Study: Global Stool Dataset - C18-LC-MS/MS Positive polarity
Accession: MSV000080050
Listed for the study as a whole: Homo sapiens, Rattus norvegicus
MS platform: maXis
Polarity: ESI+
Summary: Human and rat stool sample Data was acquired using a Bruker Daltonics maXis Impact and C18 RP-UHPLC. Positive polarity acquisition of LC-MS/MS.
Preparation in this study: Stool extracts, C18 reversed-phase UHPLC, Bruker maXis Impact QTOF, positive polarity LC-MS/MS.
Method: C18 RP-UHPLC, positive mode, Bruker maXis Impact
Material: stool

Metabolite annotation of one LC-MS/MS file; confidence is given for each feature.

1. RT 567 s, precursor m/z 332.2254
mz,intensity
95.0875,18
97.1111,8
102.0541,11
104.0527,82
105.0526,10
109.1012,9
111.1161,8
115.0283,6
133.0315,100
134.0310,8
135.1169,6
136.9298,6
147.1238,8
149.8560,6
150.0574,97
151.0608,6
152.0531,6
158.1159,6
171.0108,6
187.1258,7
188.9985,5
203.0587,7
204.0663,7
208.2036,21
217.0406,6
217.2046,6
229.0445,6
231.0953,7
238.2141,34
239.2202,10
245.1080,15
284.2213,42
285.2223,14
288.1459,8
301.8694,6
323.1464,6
[M+H]+ of C17H33NO3S. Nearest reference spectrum Met-C12:0, O=C(CCCCCCCCCCC)NC(CCSC)C(=O)O; the fit is partial, so an isomer is as likely. Branching and double-bond position are not determined by this spectrum.
Peak assignments: 102.0541 = C4H8NO2+; 104.0527 = C4H10NS+; 109.1012 = C8H13+; 133.0315 = C5H9O2S+; 150.0574 = C5H12NO2S+; 152.0531 = C8H10NS+; 238.2141 = C15H28NO+ (C2H6O2S lost); 284.2213 = C16H30NO3+ (CH4S lost)

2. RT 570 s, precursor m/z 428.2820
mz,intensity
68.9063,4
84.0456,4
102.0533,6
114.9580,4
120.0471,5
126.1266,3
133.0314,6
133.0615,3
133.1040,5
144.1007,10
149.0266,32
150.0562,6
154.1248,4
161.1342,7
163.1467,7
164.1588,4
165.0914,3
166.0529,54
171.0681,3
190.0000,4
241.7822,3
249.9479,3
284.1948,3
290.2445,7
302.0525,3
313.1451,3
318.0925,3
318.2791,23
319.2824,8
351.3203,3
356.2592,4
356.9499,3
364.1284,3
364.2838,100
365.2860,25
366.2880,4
Likely formula C23H41NO4S ([M+H]+, ion C23H42NO4S+). Class: Carboxylic acids and derivatives. (p = 0.94).
Peak assignments: 120.0471 = C4H10NOS+; 133.0314 = C5H9O2S+; 133.1040 = C7H17S+; 144.1007 = C7H14NO2+; 149.0266 = C5H9O3S+; 150.0562 = C8H8NO2+; 161.1342 = C9H21S+; 163.1467 = C12H19+; 166.0529 = C5H12NO3S+; 364.2838 = C22H38NO3+ (CH4OS lost)

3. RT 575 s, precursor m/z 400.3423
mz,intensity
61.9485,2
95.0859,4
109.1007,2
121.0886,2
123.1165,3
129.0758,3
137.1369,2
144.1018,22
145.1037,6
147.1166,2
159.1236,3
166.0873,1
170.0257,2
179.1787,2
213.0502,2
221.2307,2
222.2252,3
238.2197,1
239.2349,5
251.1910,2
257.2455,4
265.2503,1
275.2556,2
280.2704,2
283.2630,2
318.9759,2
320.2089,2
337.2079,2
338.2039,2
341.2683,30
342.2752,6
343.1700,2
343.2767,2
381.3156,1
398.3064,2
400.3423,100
Composition C23H46NO4+; not identified further. Class: Fatty Acyls. (p = 0.99).
Peak assignments: 95.0859 = C7H11+; 109.1007 = C8H13+; 123.1165 = C9H15+; 144.1018 = C7H14NO2+; 147.1166 = C11H15+; 166.0873 = C9H12NO2+; 179.1787 = C13H23+; 239.2349 = C16H31O+; 257.2455 = C16H33O2+; 265.2503 = C18H33O+; 275.2556 = C16H35O3+; 283.2630 = C18H35O2+; 341.2683 = C20H37O4+ (C3H9N lost); 400.3423 = precursor

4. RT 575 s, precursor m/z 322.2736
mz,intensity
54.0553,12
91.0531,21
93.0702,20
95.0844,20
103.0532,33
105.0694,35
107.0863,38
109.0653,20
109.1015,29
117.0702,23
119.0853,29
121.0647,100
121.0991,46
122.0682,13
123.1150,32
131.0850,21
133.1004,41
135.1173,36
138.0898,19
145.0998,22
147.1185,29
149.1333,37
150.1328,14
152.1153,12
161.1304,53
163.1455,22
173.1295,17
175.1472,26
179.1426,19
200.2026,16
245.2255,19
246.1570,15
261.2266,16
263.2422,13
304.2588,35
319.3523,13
Composition C20H36NO2+; not identified further. (p = 0.98).
Peak assignments: 91.0531 = C7H7+; 93.0702 = C7H9+; 95.0844 = C7H11+; 103.0532 = C8H7+; 105.0694 = C8H9+; 107.0863 = C8H11+; 109.0653 = C7H9O+; 109.1015 = C8H13+; 117.0702 = C9H9+; 119.0853 = C9H11+; 121.0647 = C8H9O+; 131.0850 = C10H11+; 133.1004 = C10H13+; 135.1173 = C10H15+; 138.0898 = C8H12NO+; 145.0998 = C11H13+; 149.1333 = C11H17+; 175.1472 = C13H19+; 179.1426 = C12H19O+; 245.2255 = C18H29+ (C2H7NO2 lost)

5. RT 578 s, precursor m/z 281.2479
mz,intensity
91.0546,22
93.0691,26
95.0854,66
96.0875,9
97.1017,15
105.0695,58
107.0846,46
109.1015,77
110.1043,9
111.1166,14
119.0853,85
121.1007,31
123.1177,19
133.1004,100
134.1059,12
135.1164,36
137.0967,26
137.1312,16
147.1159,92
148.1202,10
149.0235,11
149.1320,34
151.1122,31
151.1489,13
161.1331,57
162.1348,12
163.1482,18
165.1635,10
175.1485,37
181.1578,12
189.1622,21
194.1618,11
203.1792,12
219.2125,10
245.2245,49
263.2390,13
Level 3: C18H32O2 | [M+H]+ | FA 18:2 or isomer. Belongs to fatty acid.
Peak assignments: 91.0546 = C7H7+; 93.0691 = C7H9+; 95.0854 = C7H11+; 97.1017 = C7H13+; 105.0695 = C8H9+; 107.0846 = C8H11+; 109.1015 = C8H13+; 111.1166 = C8H15+; 119.0853 = C9H11+; 121.1007 = C9H13+; 123.1177 = C9H15+; 133.1004 = C10H13+; 135.1164 = C10H15+; 137.0967 = C9H13O+; 137.1312 = C10H17+; 147.1159 = C11H15+; 149.1320 = C11H17+; 151.1122 = C10H15O+; 151.1489 = C11H19+; 163.1482 = C12H19+; 203.1792 = C15H23+ (C3H10O2 lost); 245.2245 = C18H29+ (2 H2O lost)

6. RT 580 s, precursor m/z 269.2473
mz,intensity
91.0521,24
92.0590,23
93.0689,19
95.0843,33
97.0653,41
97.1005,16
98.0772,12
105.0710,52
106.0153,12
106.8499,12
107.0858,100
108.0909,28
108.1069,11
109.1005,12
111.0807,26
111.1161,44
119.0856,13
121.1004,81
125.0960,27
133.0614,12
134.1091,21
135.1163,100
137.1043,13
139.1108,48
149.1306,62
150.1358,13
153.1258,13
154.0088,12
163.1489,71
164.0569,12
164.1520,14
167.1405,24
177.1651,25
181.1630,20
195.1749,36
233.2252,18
Composition C17H33O2+; not identified further. (p = 0.96).
Peak assignments: 93.0689 = C7H9+; 95.0843 = C7H11+; 97.0653 = C6H9O+; 97.1005 = C7H13+; 105.0710 = C8H9+; 107.0858 = C8H11+; 109.1005 = C8H13+; 111.0807 = C7H11O+; 111.1161 = C8H15+; 119.0856 = C9H11+; 121.1004 = C9H13+; 125.0960 = C8H13O+; 135.1163 = C10H15+; 139.1108 = C9H15O+; 153.1258 = C10H17O+; 195.1749 = C13H23O+ (C4H10O lost); 233.2252 = C17H29+ (2 H2O lost)

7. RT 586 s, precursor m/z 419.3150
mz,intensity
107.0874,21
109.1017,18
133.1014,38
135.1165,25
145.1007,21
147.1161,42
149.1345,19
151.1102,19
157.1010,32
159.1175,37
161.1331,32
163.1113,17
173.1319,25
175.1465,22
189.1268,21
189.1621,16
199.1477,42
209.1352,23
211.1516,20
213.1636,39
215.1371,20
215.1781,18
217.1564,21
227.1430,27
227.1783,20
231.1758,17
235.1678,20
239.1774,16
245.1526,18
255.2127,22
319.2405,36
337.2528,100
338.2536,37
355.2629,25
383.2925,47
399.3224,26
Composition C26H43O4+; not identified further. Class: Steroids and steroid derivatives. (p = 1.00).
Candidates, with the chance of each: CCOC(=O)CCC(C)C1CCC2C3C(O)C(O)C4CC(O)CCC4(C)C3CCC12C as [M+H-H2O]+ (0.10); CCOC(=O)CCC(C)C1CCC2C3CC(=O)C4CC(O)CCC4(C)C3CCC12C as [M+H]+ (in silico) (0.08); not listed (0.82)
Peak assignments: 109.1017 = C8H13+; 133.1014 = C10H13+; 135.1165 = C10H15+; 145.1007 = C11H13+; 147.1161 = C11H15+; 151.1102 = C10H15O+; 157.1010 = C12H13+; 159.1175 = C12H15+; 161.1331 = C12H17+; 163.1113 = C11H15O+; 173.1319 = C13H17+; 175.1465 = C13H19+; 189.1268 = C13H17O+; 189.1621 = C14H21+; 199.1477 = C15H19+; 213.1636 = C16H21+; 215.1781 = C16H23+; 217.1564 = C15H21O+; 227.1430 = C16H19O+; 227.1783 = C17H23+; 231.1758 = C16H23O+; 235.1678 = C15H23O2+; 245.1526 = C16H21O2+; 255.2127 = C19H27+; 319.2405 = C24H31+; 337.2528 = C24H33O+ (C2H10O3 lost); 355.2629 = C24H35O2+ (C2H8O2 lost); 383.2925 = C26H39O2+ (2 H2O lost)

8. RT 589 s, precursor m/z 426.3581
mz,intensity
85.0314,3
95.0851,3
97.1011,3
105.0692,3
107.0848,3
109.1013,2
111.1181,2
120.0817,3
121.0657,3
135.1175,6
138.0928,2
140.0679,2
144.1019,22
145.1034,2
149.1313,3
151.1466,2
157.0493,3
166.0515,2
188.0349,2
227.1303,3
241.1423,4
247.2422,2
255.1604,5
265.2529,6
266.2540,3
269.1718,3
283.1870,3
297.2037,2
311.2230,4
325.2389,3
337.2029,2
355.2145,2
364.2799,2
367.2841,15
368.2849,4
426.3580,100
Composition C25H48NO4+; not identified further. Class: Fatty Acyls. (p = 1.00).
Peak assignments: 95.0851 = C7H11+; 97.1011 = C7H13+; 105.0692 = C8H9+; 107.0848 = C8H11+; 109.1013 = C8H13+; 111.1181 = C8H15+; 120.0817 = C8H10N+; 121.0657 = C8H9O+; 135.1175 = C10H15+; 144.1019 = C7H14NO2+; 149.1313 = C11H17+; 151.1466 = C11H19+; 157.0493 = C7H9O4+; 241.1423 = C13H21O4+; 247.2422 = C18H31+; 255.1604 = C14H23O4+; 265.2529 = C18H33O+; 297.2037 = C17H29O4+; 311.2230 = C18H31O4+; 325.2389 = C19H33O4+; 367.2841 = C22H39O4+ (C3H9N lost); 426.3580 = precursor

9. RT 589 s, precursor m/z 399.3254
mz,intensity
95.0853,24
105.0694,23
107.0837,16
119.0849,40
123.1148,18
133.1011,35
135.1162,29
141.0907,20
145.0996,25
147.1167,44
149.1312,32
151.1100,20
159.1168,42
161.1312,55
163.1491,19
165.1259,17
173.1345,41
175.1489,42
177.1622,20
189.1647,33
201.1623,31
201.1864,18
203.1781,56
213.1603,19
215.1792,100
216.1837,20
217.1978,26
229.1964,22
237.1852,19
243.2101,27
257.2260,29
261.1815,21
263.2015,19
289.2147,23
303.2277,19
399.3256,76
Composition C27H43O2+; not identified further. Class: Steroids and steroid derivatives. (p = 1.00).
Peak assignments: 95.0853 = C7H11+; 105.0694 = C8H9+; 119.0849 = C9H11+; 133.1011 = C10H13+; 135.1162 = C10H15+; 141.0907 = C8H13O2+; 145.0996 = C11H13+; 147.1167 = C11H15+; 149.1312 = C11H17+; 159.1168 = C12H15+; 161.1312 = C12H17+; 163.1491 = C12H19+; 165.1259 = C11H17O+; 175.1489 = C13H19+; 177.1622 = C13H21+; 189.1647 = C14H21+; 201.1623 = C15H21+; 201.1864 = C12H25O2+; 203.1781 = C15H23+; 215.1792 = C16H23+; 229.1964 = C17H25+; 237.1852 = C15H25O2+; 243.2101 = C18H27+; 257.2260 = C19H29+; 263.2015 = C17H27O2+; 289.2147 = C19H29O2+; 399.3256 = precursor

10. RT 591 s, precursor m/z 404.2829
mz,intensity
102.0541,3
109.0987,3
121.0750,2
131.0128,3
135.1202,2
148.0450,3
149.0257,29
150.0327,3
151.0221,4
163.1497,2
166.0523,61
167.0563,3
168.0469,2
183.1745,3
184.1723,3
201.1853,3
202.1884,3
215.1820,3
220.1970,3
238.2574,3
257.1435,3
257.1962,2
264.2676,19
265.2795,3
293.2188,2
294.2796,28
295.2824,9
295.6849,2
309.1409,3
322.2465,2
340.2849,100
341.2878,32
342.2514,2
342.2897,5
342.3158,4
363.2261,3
Likely formula C21H41NO4S ([M+H]+, ion C21H42NO4S+). Class: Carboxylic acids and derivatives. (p = 0.94).
Candidates for C21H41NO4S [M+H]+, with the chance of each: 2-(hexadecanoylamino)-4-methylsulfinylbutanoic acid, CCCCCCCCCCCCCCCC(=O)NC(CCS(C)=O)C(=O)O (in silico) (0.14); not listed (0.86)
Peak assignments: 149.0257 = C5H9O3S+; 166.0523 = C5H12NO3S+; 264.2676 = C18H34N+; 294.2796 = C19H36NO+; 340.2849 = C20H38NO3+ (CH4OS lost)

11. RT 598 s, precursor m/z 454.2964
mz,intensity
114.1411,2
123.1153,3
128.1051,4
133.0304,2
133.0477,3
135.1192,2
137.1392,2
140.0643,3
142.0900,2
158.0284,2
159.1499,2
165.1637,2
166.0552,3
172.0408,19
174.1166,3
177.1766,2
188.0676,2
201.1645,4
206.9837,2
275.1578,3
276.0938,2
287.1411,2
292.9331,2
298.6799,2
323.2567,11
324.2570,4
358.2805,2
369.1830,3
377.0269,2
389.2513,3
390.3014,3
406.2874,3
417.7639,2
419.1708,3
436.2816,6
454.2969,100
Likely formula C23H45NO4S ([M+Na]+, ion C23H45NNaO4S+). Class: Carboxylic acids and derivatives. Another ion of the same compound would help confirm this. (p = 0.91).
Peak assignments: 133.0304 = C5H9O2S+; 165.1637 = C12H21+; 172.0408 = C5H11NNaO2S+; 201.1645 = C15H21+; 390.3014 = C21H44NO3S+ (C2HNaO lost); 436.2816 = C23H43NNaO3S+ (H2O lost); 454.2969 = precursor

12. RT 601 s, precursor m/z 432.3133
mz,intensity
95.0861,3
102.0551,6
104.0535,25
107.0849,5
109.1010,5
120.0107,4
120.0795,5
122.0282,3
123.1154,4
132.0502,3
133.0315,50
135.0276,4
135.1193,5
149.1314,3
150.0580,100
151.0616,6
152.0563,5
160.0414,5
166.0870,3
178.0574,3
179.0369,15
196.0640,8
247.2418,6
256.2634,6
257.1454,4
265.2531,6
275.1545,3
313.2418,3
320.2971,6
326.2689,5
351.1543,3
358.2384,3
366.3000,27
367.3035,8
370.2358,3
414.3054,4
Likely formula C23H45NO4S ([M+H]+, ion C23H46NO4S+). Class: Carboxylic acids and derivatives. (p = 0.95).
Candidates for C23H45NO4S [M+H]+, with the chance of each: CCCCCCC(O)CCCCCCCCCCC(=O)NC(CCSC)C(=O)O (in silico) (0.17); not listed (0.83)
Peak assignments: 102.0551 = C4H8NO2+; 104.0535 = C4H10NS+; 107.0849 = C8H11+; 109.1010 = C8H13+; 120.0795 = C8H10N+; 123.1154 = C9H15+; 133.0315 = C5H9O2S+; 150.0580 = C5H12NO2S+; 160.0414 = C6H10NO2S+; 179.0369 = C6H11O4S+; 196.0640 = C6H14NO4S+; 247.2418 = C18H31+; 256.2634 = C16H34NO+; 265.2531 = C18H33O+; 320.2971 = C21H38NO+; 326.2689 = C19H36NO3+; 366.3000 = C22H40NO3+ (CH6OS lost); 414.3054 = C23H44NO3S+ (H2O lost)
